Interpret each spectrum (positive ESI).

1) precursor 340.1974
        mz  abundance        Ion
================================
   84.0813        0.9
   86.0970        1.1
  110.0716        1.3
  110.0968        3.9  C7H12N+
  112.0872        3.9 C5H10N3+
  113.0712        0.9
  114.0553        0.7
  114.1030        1.0
  115.0869        2.3
  116.0709        2.8
  130.0975        1.4
  138.0914       70.3 C8H12NO+
  156.0767        0.8
  158.0925       10.0 C6H12N3O2+ loss of C9H14N2O2
  165.1023        0.8
  166.0863       20.7 C9H12NO2+ loss of C6H14N4O2
  175.1190       17.0 C6H15N4O2+ loss of C9H11NO2
  237.1594        0.8
  239.1504        2.5
  262.1548        1.4
  280.1658        1.5
  281.1495        5.8 C14H21N2O4+ loss of CH5N3
  322.1873        4.3 C15H24N5O3+ loss of H2O
  323.1712        2.5
  340.1979      100.0 C15H26N5O4+ (precursor)
Composition C15H26N5O4+; not identified further. Estimated probability 0.99. Elutes at 1.3 min.

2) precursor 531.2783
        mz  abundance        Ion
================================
   84.0450        3.8
   86.0606       42.6  C4H8NO+
   86.0970       10.6  C5H12N+
   90.0554        3.3
  127.0867        4.6 C6H11N2O+
  131.0817        4.1 C5H11N2O2+
  143.0816       24.2 C6H11N2O2+
  143.1180       13.9 C7H15N2O+
  145.0972        3.5
  155.0817        4.6 C7H11N2O2+
  159.0765       13.2 C6H11N2O3+
  171.0765       50.7 C7H11N2O3+
  171.1121        2.6
  173.0922       48.2 C7H13N2O3+
  183.1493       16.4 C10H19N2O+
  189.0871       12.9 C7H13N2O4+
  191.1027       24.2 C7H15N2O4+
  211.1442        3.5
  226.1186        6.2 C10H16N3O3+
  228.0981        5.9 C9H14N3O4+
  230.1136       28.3 C9H16N3O4+
  244.1293        3.5
  248.1243        4.8 C9H18N3O5+
  254.1134        6.2 C11H16N3O4+
  256.1290        4.1 C11H18N3O4+
  272.1241       35.9 C11H18N3O5+
  290.1346        2.7
  315.2028        3.0
  341.2179        4.0
  343.1614       55.7 C14H23N4O6+ loss of C8H16N2O3
  361.1719      100.0 C14H25N4O7+ loss of C8H14N2O2
  369.2147        2.4
  373.2084        3.5
  414.2346        3.5
  442.2296        4.2 C19H32N5O7+ loss of C3H7NO2
  513.2676        3.9
Likely formula C22H38N6O9 ([M+H]+, ion C22H39N6O9+). Class: Carboxylic acids and derivatives. Estimated probability 0.96. Elutes at 1.3 min.

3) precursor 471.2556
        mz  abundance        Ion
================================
   84.0814        5.3  C5H10N+
   86.0607       13.0  C4H8NO+
   86.0970       20.4  C5H12N+
  101.0715        5.7 C4H9N2O+
  115.0869       10.8 C5H11N2O+
  116.0709        5.0 C5H10NO2+
  127.0868       76.2 C6H11N2O+
  129.0660        6.6 C5H9N2O2+
  129.1025        7.0 C6H13N2O+
  141.1023       23.6 C7H13N2O+
  143.1180       20.2 C7H15N2O+
  147.0765        7.9 C5H11N2O3+
  155.0816      100.0 C7H11N2O2+
  169.0973       33.6 C8H13N2O2+
  171.0765        8.5 C7H11N2O3+
  171.1128        9.4 C8H15N2O2+
  172.1080        4.7 C7H14N3O2+
  173.0923        9.7 C7H13N2O3+
  183.1493       16.1 C10H19N2O+
  187.1078       16.6 C8H15N2O3+
  198.1237        8.3 C9H16N3O2+
  212.1030        5.0 C9H14N3O3+
  226.1187       59.0 C10H16N3O3+
  244.1293       53.7 C10H18N3O4+
  269.1608        9.5
  283.1404        7.3 C12H19N4O4+ loss of C8H16N2O3
  297.1557       11.0 C13H21N4O4+ loss of C7H14N2O3
  297.1921        7.5
  301.1508       67.3 C12H21N4O5+ loss of C8H14N2O2
  325.1870        6.8 C15H25N4O4+ loss of C5H10N2O3
  343.1978       17.6 C15H27N4O5+ loss of C5H8N2O2
  354.1769        6.4 C15H24N5O5+ loss of C5H11NO2
  368.2293        8.6 C17H30N5O4+ loss of C3H5NO3
  396.2249        9.9 C18H30N5O5+ loss of C2H5NO2
  453.2459        8.6 C20H33N6O6+ loss of H2O
  471.2579       52.1 C20H35N6O7+ (precursor)
Likely formula C20H34N6O7 ([M+H]+, ion C20H35N6O7+). Class: Polypeptides. Estimated probability 0.91. Elutes at 1.3 min.
Structure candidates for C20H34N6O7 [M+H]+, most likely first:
- CC(N)C(=O)NC(C(=O)NCC(=O)N1CCCC1C(=O)NC(C)C(=O)NCC(=O)O)C(C)C (in silico) 11%
- other 89%

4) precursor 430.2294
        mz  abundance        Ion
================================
   86.0606       63.2  C4H8NO+
   86.0970        9.6  C5H12N+
  120.0810        4.2  C8H10N+
  127.0867        2.6
  143.0816       17.9 C6H11N2O2+
  143.1180        9.0 C7H15N2O+
  145.0970        1.0
  147.0765        5.0 C5H11N2O3+
  155.0816        2.7
  171.0765       33.5 C7H11N2O3+
  171.1123        1.6
  173.0923        1.1
  177.1023        2.9
  189.0871        3.6
  242.1135        2.1
  260.1242      100.0 C10H18N3O5+ loss of C8H14N2O2
  302.1711        4.3 C13H24N3O5+ loss of C5H8N2O2
  328.1741        3.9
  430.2276        1.2 C18H32N5O7+ (precursor)
Likely formula C18H31N5O7 ([M+H]+, ion C18H32N5O7+). Class: Carboxylic acids and derivatives. Estimated probability 1.00. Elutes at 1.3 min.
Structure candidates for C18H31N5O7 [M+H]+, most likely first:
- CC(C)CC(NC(=O)CN)C(=O)N1CC(O)CC1C(=O)NCC(=O)NC(C)C(=O)O (in silico) 8%
- CCC(C)C(NC(=O)CN)C(=O)N1CC(O)CC1C(=O)NCC(=O)NC(C)C(=O)O (in silico) 3%
- other 89%

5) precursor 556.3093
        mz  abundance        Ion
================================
   84.0450        3.0
   86.0606        1.4
   86.0969        2.0
  101.0714        6.1 C4H9N2O+
  102.0554        1.1
  115.0869        2.3
  127.0868       30.5 C6H11N2O+
  129.1024       17.9 C6H13N2O+
  130.0500        8.4 C5H8NO3+
  147.0765       31.6 C5H11N2O3+
  155.0815       31.9 C7H11N2O2+
  157.0972       11.8 C7H13N2O2+
  172.1081        1.6
  173.0923        1.4
  180.0881        6.1 C7H10N5O+
  183.1494        1.1
  211.1441        3.6
  214.1187        3.4
  226.1187        2.4
  227.1027        7.9 C10H15N2O4+
  238.1549        2.2
  244.1292      100.0 C10H18N3O4+
  254.1495        1.2
  256.1658        2.5
  283.1404        1.8
  283.1765        1.3
  284.1241        4.7 C12H18N3O5+
  285.1920        2.3
  301.1506       55.5 C12H21N4O5+
  313.1870        3.0
  382.2455        1.2
  400.2191       22.0 C17H30N5O6+ loss of C7H12N2O2
  410.2411        1.2
  521.2695        1.0
  538.2995        1.1
  556.3094        9.1 C24H42N7O8+ (precursor)
Likely formula C24H41N7O8 ([M+H]+, ion C24H42N7O8+). Estimated probability 0.97. Elutes at 1.4 min.

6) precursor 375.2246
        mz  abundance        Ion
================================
   75.0560        9.8 C2H7N2O+
   86.0970       31.5  C5H12N+
  106.0503        1.8
  120.0810        1.4
  129.1024        2.6
  143.1180      100.0 C7H15N2O+
  171.1129       55.5 C8H15N2O2+
  187.1078        7.2 C8H15N2O3+ loss of C8H16N2O3
  197.1649        2.5
  205.1184       59.4 C8H17N2O4+ loss of C8H14N2O2
  219.1341        1.7
  225.1598       13.3 C12H21N2O2+ loss of C4H10N2O4
  270.1812       16.3 C13H24N3O3+ loss of C3H7NO3
  357.2139        1.9
Composition C16H31N4O6+; not identified further. This ion alone may not settle the call. Estimated probability 0.92. Elutes at 1.2 min.

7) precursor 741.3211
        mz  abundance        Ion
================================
   86.0606       17.7  C4H8NO+
  115.0871        2.8 C5H11N2O+
  116.0710        3.8 C5H10NO2+
  127.0868       25.6 C6H11N2O+
  143.0816       11.6 C6H11N2O2+
  153.1025        7.9 C8H13N2O+
  155.0816       26.6 C7H11N2O2+
  165.1023        2.5 C9H13N2O+
  171.0765       45.3 C7H11N2O3+
  173.0923       42.8 C7H13N2O3+
  181.0973       19.3 C9H13N2O2+
  183.0764        9.8 C8H11N2O3+
  210.1234        2.9 C10H16N3O2+
  220.1081        3.5 C11H14N3O2+
  238.1189       11.9 C11H16N3O3+
  245.0954       14.4
  252.1348        4.2 C12H18N3O3+
  266.1146        2.6 C12H16N3O4+
  268.1294       16.7 C12H18N3O4+
  270.1450       60.8 C12H20N3O4+
  280.1295        2.7 C13H18N3O4+
  302.1166        6.8
  323.1719        5.0
  327.1676        7.5 C14H23N4O5+
  351.1666       12.0
  380.1925        3.8 C16H30NO9+
  390.1773        3.1 C17H28NO9+
  408.1879       25.2 C17H30NO10+
  415.1646       13.8
  472.1855       13.1 C18H34NO11S+
  505.2407        7.2 C22H37N2O11+
  507.2560        7.1 C22H39N2O11+
  569.2385        3.7 C23H41N2O12S+ loss of C7H12N2O3
  571.2549       10.9 C23H43N2O12S+ loss of C7H10N2O3
  677.3256       29.6
  741.3239      100.0 C30H53N4O15S+ (precursor)
Best formula C30H52N4O15S as [M+H]+; not identified further. Elutes at 1.2 min.

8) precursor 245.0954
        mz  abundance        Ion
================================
   84.0813       15.1 C5H10N+ loss of C5H7NO3S
   86.0969        7.5 C5H12N+ loss of C5H5NO3S
   87.1002        1.4
  101.1077        1.3
  110.0716        1.7
  120.0809        7.3 C8H10N+ loss of C2H7NO3S
  125.0711        6.9 C6H9N2O+ loss of C4H8O2S
  129.1023        7.9 C6H13N2O+ loss of C4H4O2S
  130.0863        3.4
  147.1128        1.9
  153.1021        1.8
  154.0736        2.4
  156.0767        1.3
  172.1120        1.0
  181.0971      100.0 C9H13N2O2+ loss of CH4OS
  200.1840        1.4
  217.1336        2.4
  227.0847        1.6
  227.1386        1.6
  245.0954        5.3 C10H17N2O3S+ (precursor)
Composition C10H17N2O3S+; not identified further. Class: Carboxylic acids and derivatives. Estimated probability 1.00. Elutes at 1.2 min.

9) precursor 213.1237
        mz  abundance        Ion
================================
   83.0497        2.3 C5H7O+ loss of C5H10N2O2
   83.0861        0.5
   84.0813        2.6 C5H10N+ loss of C5H7NO3
   86.0606       10.7 C4H8NO+ loss of C6H9NO2
   86.0969        5.4 C5H12N+ loss of C5H5NO3
   98.0604        1.9 C5H8NO+ loss of C5H9NO2
  100.0761       10.1 C5H10NO+ loss of C5H7NO2
  114.0552       21.9 C5H8NO2+ loss of C5H9NO
  114.0913        0.8
  125.0711        2.3 C6H9N2O+ loss of C4H8O2
  139.1230        1.5 C8H15N2+ loss of C2H2O3
  140.1070       16.3 C8H14NO+ loss of C2H3NO2
  140.1432        3.7
  150.0912        0.9 C9H12NO+ loss of CH5NO2
  165.1022        1.6 C9H13N2O+ loss of CH4O2
  167.1187        9.0 C9H15N2O+ loss of CH2O2
  168.1019        2.0 C9H14NO2+ loss of CH3NO
  168.1383        2.9
  185.1650        2.9
  195.1142        3.2
  196.0968        1.0 C10H14NO3+ loss of NH3
  196.1332        4.4
  213.1234      100.0 C10H17N2O3+ (precursor)
Composition C10H17N2O3+; not identified further. Estimated probability 1.00. Elutes at 1.4 min.
Structure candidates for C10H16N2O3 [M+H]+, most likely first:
- CC(C)C1NC(=O)C2CC(O)CN2C1=O 18%
- CC(C)C1NC(=O)C2C(O)CCN2C1=O 9%
- staphyloamide B, CC(C)C1NC(=O)C2(O)CCCN2C1=O 5%
- CC(C)C1N=C(O)C2CCC(O)N2C1=O (in silico) 4%
- other 64%

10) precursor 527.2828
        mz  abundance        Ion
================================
   84.0814        3.3
   86.0606        3.3
   86.0971        2.2
  116.0710        2.2
  120.0658        2.6
  127.0868       98.8 C6H11N2O+
  129.1025        1.5
  143.1180        2.0
  155.0815      100.0 C7H11N2O2+
  167.0813        1.5
  169.1336       15.0 C9H17N2O+
  171.0764        2.3
  173.0920        2.1
  187.0714        7.9 C7H11N2O4+
  197.1284        2.1
  199.1078        8.0 C9H15N2O3+
  208.1444        5.1 C11H18N3O+
  212.1031        8.0 C9H14N3O3+
  217.1184       76.3 C9H17N2O4+
  226.1550        7.7 C11H20N3O2+
  236.1394       19.5 C12H18N3O2+
  239.1027        4.5 C11H15N2O4+
  254.1499       12.8 C12H20N3O3+
  256.1292       41.8 C11H18N3O4+
  257.1126        2.2
  266.1504        1.7
  274.1397       40.5 C11H20N3O5+
  283.1764        8.6
  311.1714       15.4
  320.6741        1.8
  373.2093        1.6
  380.2286        2.0
  408.2236        3.9
  470.2610        2.5
  509.2718        6.0 C23H37N6O7+ loss of H2O
  527.2830       65.2 C23H39N6O8+ (precursor)
Likely formula C23H38N6O8 ([M+H]+, ion C23H39N6O8+). Class: Polypeptides. Estimated probability 0.90. Elutes at 1.2 min.
Structure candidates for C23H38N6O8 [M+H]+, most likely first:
- CC(C)C(NC(=O)C1CCCN1C(=O)CN)C(=O)NCC(=O)N1CCCC1C(=O)NC(C(=O)O)C(C)O (in silico) 11%
- other 89%

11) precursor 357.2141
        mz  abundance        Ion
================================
   84.0814        1.4
   86.0970       17.6  C5H12N+
  116.0709        3.4
  127.0868       25.8 C6H11N2O+
  129.1024        1.3
  143.1179        2.0
  155.0815       29.4 C7H11N2O2+
  171.1128        3.1
  173.0922        3.9
  183.1494        1.1
  187.1078      100.0 C8H15N2O3+ loss of C8H14N2O2
  226.1184        1.6
  227.1024        1.7
  240.1705        1.2
  244.1292       28.7 C10H18N3O4+ loss of C6H11NO
  268.1655        2.7
  357.2185        4.7
Likely formula C16H28N4O5 ([M+H]+, ion C16H29N4O5+). Class: Polypeptides. Estimated probability 0.98. Elutes at 1.2 min.
Structure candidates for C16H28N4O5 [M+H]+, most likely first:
- CC(C)CC(N)C(=O)NCC(=O)N1CCCC1C(=O)NC(C)C(=O)O (in silico) 9%
- CCC(C)C(N)C(=O)NCC(=O)N1CCCC1C(=O)NC(C)C(=O)O (in silico) 8%
- other 83%

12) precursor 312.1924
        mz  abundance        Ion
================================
   84.0814        7.5  C5H10N+
  110.0968        5.2  C7H12N+
  129.1024        6.9 C6H13N2O+ loss of C9H13NO3
  130.0864        3.0
  138.0914      100.0 C8H12NO+ loss of C7H14N2O3
  147.1128        4.0 C6H15N2O2+ loss of C9H11NO2
  166.0863       21.4 C9H12NO2+ loss of C6H14N2O2
  167.1179        4.2 C9H15N2O+ loss of C6H11NO3
  169.1336        1.5
  213.1234        7.6 C10H17N2O3+ loss of C5H9NO
  294.1816        1.3
  312.1918       50.0 C15H26N3O4+ (precursor)
Tentative composition C15H26N3O4+. Estimated probability 0.58. Elutes at 1.1 min.
Structure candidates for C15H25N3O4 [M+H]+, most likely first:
- NCCCCC(NC(=O)C1CCCN1C(=O)C1CC1)C(=O)O (in silico) 12%
- other 88%

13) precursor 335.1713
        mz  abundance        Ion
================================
   81.0453        1.3
   86.0970        1.8
  109.0400        1.3
  148.0869        4.2 C8H10N3+ loss of C8H13NO4
  152.1071        1.3
  174.0663        1.0
  176.0819      100.0 C9H10N3O+ loss of C7H13NO3
  194.0925        3.5
  204.0768       22.0 C10H10N3O2+ loss of C6H13NO2
  222.0874        3.9
  289.1659       21.6 C15H21N4O2+ loss of CH2O2
  317.1607        2.6
  335.1713       41.6 C16H23N4O4+ (precursor)
Composition C16H23N4O4+; not identified further. Class: Carboxylic acids and derivatives. Estimated probability 1.00. Elutes at 1.4 min.

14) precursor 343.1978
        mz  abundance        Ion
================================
   86.0970       31.8  C5H12N+
  116.0710        1.4
  127.0869       92.1 C6H11N2O+
  128.0709        2.1
  129.1024        1.7
  143.1181       14.8 C7H15N2O+
  155.0816       94.2 C7H11N2O2+ loss of C8H16N2O3
  171.1130        2.4
  173.0923      100.0 C7H13N2O3+ loss of C8H14N2O2
  183.1492        6.0 C10H19N2O+ loss of C5H8N2O4
  184.1083        9.1 C8H14N3O2+ loss of C7H13NO3
  189.1235        5.5 C8H17N2O3+ loss of C7H10N2O2
  211.1444        3.4
  229.1550        1.9
  240.1708       10.5 C12H22N3O2+ loss of C3H5NO3
  268.1657       18.9 C13H22N3O3+ loss of C2H5NO2
  286.1762        5.5 C13H24N3O4+ loss of C2H3NO
  297.1930        2.0
  325.1866        2.1
  326.1725        1.4
  343.1977       13.4 C15H27N4O5+ (precursor)
Composition C15H27N4O5+; not identified further. Class: Polypeptides. Estimated probability 1.00. Elutes at 1.3 min.

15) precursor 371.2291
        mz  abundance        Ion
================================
   84.0450        2.4
   84.0814       14.8  C5H10N+
   86.0606        6.7  C4H8NO+
   86.0970       16.5  C5H12N+
  110.0717        2.4
  116.0710       41.7 C5H10NO2+
  127.0868        6.2 C6H11N2O+
  129.0660        2.1
  129.1024       37.2 C6H13N2O+
  130.0865        6.3 C6H12NO2+
  139.0867        1.7
  143.0816        2.2
  143.1180        6.4 C7H15N2O+
  147.1129        5.4 C6H15N2O2+
  148.0867        1.4
  155.0816        3.6
  157.0974        1.4
  169.1338        1.9
  171.0766        3.0
  171.1493       31.0 C9H19N2O+
  173.0922      100.0 C7H13N2O3+ loss of C10H18N2O2
  187.1079        1.3
  195.1131        2.3
  197.1286        4.9 C10H17N2O2+ loss of C7H14N2O3
  199.1442       12.2 C10H19N2O2+ loss of C7H12N2O3
  222.1239        4.0 C11H16N3O2+ loss of C6H15NO3
  240.1342       12.7 C11H18N3O3+ loss of C6H13NO2
  243.1127        6.7 C14H15N2O2+ loss of C3H16N2O3
  256.1657        4.0 C12H22N3O3+ loss of C5H9NO2
  258.1450        5.6 C11H20N3O4+ loss of C6H11NO
  272.1604        3.8
  282.1452        2.2
  286.1675        1.8
  307.1772        1.5
  353.2244        1.5
  371.2303       25.6 C17H31N4O5+ (precursor)
Likely formula C17H30N4O5 ([M+H]+, ion C17H31N4O5+). Class: Polypeptides. Estimated probability 0.97. Elutes at 1.2 min.
Structure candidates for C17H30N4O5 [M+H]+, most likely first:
- CC(C)C(N)C(=O)NC(C(=O)NCC(=O)N1CCCC1C(=O)O)C(C)C (in silico) 12%
- other 88%

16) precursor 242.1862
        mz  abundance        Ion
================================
   84.0814       13.8 C5H10N+ loss of C7H14N2O2
   85.0402        4.9 C3H5N2O+ loss of C9H19NO
   86.0970       10.7 C5H12N+ loss of C7H12N2O2
   96.0812        1.8
  112.0760        6.4 C6H10NO+ loss of C6H14N2O
  113.0347        1.5
  113.1076        4.5 C6H13N2+ loss of C6H11NO2
  129.1024        6.3 C6H13N2O+ loss of C6H11NO
  141.1023       21.6 C7H13N2O+ loss of C5H11NO
  152.1434        4.4 C10H18N+ loss of C2H6N2O2
  169.0972        2.4
  180.1385        1.6
  183.1128        1.2
  196.1082        2.8
  197.1649       21.1 C11H21N2O+ loss of CH3NO
  225.1597      100.0 C12H21N2O2+ loss of NH3
  242.1862       66.9 C12H24N3O2+ (precursor)
Likely formula C12H23N3O2 ([M+H]+, ion C12H24N3O2+). Estimated probability 0.74. Elutes at 1.2 min.
Structure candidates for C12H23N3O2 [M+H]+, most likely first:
- 3-(4-aminobutyl)-6-(2-methylpropyl)piperazine-2,5-dione, CC(C)CC1NC(=O)C(CCCCN)NC1=O 24%
- 3-(4-aminobutyl)-6-[(2S)-butan-2-yl]piperazine-2,5-dione, CCC(C)C1NC(=O)C(CCCCN)NC1=O (in silico) 10%
- other 66%

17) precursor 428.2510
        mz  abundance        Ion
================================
   86.0606        6.8  C4H8NO+
   86.0970        5.1  C5H12N+
  101.0715        2.6
  115.0868        2.7
  116.0710        1.3
  127.0868       25.2 C6H11N2O+
  128.0705        1.0
  129.1024        3.2
  143.0815        3.1
  155.0815       42.4 C7H11N2O2+
  157.0972        4.7 C7H13N2O2+
  169.1336      100.0 C9H17N2O+
  171.0764        6.7 C7H11N2O3+
  172.0802        1.9
  173.0925        1.4
  175.1076        8.7 C7H15N2O3+
  187.1077        3.0
  197.1285       40.4 C10H17N2O2+
  211.1441        1.5
  226.1550       14.4 C11H20N3O2+
  244.1294        3.6
  254.1498       32.1 C12H20N3O3+ loss of C7H14N2O3
  272.1605       73.3 C12H22N3O4+ loss of C7H12N2O2
  284.1601        1.1
  308.1965        1.3
  325.2234       29.9 C16H29N4O3+ loss of C3H5NO3
  329.1819       19.3 C14H25N4O5+ loss of C5H9NO
  353.2184       17.0 C17H29N4O4+ loss of C2H5NO2
  363.7019        4.6
  364.2032        2.6
  428.2511       15.2 C19H34N5O6+ (precursor)
Likely formula C19H33N5O6 ([M+H]+, ion C19H34N5O6+). Class: Polypeptides. Estimated probability 0.97. Elutes at 1.4 min.
Structure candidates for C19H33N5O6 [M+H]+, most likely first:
- CC(C)C(N)C(=O)NCC(=O)N1CCCC1C(=O)NC(C(=O)NCC(=O)O)C(C)C (in silico) 16%
- CC(C)C(N)C(=O)N1CCCC1C(=O)NCC(=O)NC(C(=O)NCC(=O)O)C(C)C 5%
- other 79%

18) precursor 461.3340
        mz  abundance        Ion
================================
   86.0606        2.1
   86.0970       14.3  C5H12N+
  132.1020       13.3 C6H14NO2+
  185.1650        6.1 C10H21N2O+
  213.1599        1.5
  231.1704      100.0 C11H23N2O3+
Composition C22H45N4O6+; not identified further. Class: Carboxylic acids and derivatives. Estimated probability 1.00. Elutes at 1.2 min.

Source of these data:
Mass spectrometer: Q Exactive
Extract: PPL SPE, not acidified
Run type: medium control
Medium: iron-free medium
Method: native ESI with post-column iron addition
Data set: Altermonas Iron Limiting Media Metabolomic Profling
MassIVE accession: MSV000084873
